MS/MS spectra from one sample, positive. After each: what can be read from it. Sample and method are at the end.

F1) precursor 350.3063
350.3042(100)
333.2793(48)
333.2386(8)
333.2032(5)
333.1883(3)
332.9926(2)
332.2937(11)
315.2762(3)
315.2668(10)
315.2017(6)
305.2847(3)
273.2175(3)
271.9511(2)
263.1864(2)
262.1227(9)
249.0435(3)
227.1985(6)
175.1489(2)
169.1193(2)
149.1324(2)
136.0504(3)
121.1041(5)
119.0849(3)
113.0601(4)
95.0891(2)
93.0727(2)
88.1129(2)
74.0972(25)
Ion formula C22H40NO2+; adduct and structure open. Retention time: 0.9 min.
Fragment ions: 350.3042 = precursor | 333.2793 = C22H37O2+ (loss of NH3) | 332.2937 = C22H38NO+ (loss of H2O) | 315.2668 = C22H35O+ (loss of H2O + NH3) | 305.2847 = C21H37O+ (loss of CH3NO) | 227.1985 = C14H27O2+ | 149.1324 = C11H17+ | 119.0849 = C9H11+ | 113.0601 = C6H9O2+ | 74.0972 = C4H12N+

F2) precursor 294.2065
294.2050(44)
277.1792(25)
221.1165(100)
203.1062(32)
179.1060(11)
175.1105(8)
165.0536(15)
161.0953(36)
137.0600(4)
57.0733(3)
Ion formula C17H28NO3+; adduct and structure open. Likely class: Benzene and substituted derivatives. Retention time: 0.9 min.
Fragment ions: 294.2050 = precursor | 277.1792 = C17H25O3+ (loss of NH3) | 221.1165 = C13H17O3+ (loss of C4H11N) | 179.1060 = C11H15O2+ | 175.1105 = C12H15O+ | 165.0536 = C9H9O3+ | 161.0953 = C11H13O+

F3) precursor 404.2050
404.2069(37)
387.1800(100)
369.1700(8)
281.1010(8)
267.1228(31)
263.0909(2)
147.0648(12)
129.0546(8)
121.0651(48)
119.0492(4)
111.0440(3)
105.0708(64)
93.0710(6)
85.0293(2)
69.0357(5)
Ion C22H30NO6+, likely [M+NH4]+ of C22H26O6; structure open. Retention time: 0.6 min.
Ranked candidates for C22H26O6 [M+NH4]+: Cc1ccc(C2OC3COC(c4ccc(C)cc4)OC3C(C(O)CO)O2)cc1 47% | Cc1cccc(C2OC3COC(c4cccc(C)c4)OC3C(C(O)CO)O2)c1 6% | Cc1ccccc1C1OC2COC(c3ccccc3C)OC2C(C(O)CO)O1 5% | Cc1ccc(C2OCC(C3OC(c4ccc(C)cc4)OC3C(O)CO)O2)cc1 4% | none of these 38%
Fragment ions: 404.2069 = precursor | 387.1800 = C22H27O6+ (loss of NH3) | 369.1700 = C22H25O5+ (loss of H2O + NH3) | 281.1010 = C14H17O6+ | 267.1228 = C14H19O5+ | 147.0648 = C6H11O4+ | 129.0546 = C6H9O3+ | 121.0651 = C8H9O+ | 105.0708 = C8H9+

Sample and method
Organism: Homo sapiens
This injection: material: cultured cells; strain: GSC 8-11; genotype: ACADM knockdown (shACADM6)
Dataset: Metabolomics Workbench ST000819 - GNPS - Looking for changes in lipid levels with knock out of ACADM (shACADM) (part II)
